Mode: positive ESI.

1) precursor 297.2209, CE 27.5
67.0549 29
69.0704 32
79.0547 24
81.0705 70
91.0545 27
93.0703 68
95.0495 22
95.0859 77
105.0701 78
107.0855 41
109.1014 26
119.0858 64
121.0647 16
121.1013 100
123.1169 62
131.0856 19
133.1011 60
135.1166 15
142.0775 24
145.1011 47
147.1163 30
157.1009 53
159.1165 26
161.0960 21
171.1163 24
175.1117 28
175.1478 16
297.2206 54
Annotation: The ion is C21H29O+.

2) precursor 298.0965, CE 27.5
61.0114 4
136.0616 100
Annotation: [M+H]+, C11H15N5O3S, CSCC1OC(n2cnc3c(N)ncnc32)C(O)C1O, 5'-methylthioadenosine [level 2] Stereochemistry is not determined.

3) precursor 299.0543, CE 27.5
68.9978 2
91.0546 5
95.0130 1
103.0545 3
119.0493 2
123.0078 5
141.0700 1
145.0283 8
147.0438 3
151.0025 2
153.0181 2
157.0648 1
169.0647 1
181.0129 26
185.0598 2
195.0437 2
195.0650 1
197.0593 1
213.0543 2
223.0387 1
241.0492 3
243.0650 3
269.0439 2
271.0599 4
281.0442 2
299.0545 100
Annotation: C16H11O6+; most likely C16H10O6 as [M+H]+. No structure assigned.
Chance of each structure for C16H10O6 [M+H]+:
Irisone B, O=c1c(-c2ccccc2O)coc2cc3c(c(O)c12)OCO3 (0.14)
something else (0.86)

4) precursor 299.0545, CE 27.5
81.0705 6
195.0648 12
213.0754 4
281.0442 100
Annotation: C16H11O6+; most likely C16H10O6 as [M+H]+. No structure assigned.

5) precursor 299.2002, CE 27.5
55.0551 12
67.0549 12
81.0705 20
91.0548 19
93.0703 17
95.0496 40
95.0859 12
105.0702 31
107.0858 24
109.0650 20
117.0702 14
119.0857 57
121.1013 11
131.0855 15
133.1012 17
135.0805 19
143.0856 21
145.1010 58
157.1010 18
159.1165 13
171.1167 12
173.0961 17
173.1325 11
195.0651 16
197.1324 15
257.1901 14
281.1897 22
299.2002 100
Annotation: The ion is C20H27O2+.

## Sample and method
Source given for the study: Oenanthe javanica
Acquired on: Q Exactive
Data set: Reference metabolome of Oenanthe javanica, several tissues, redundant spectra removed
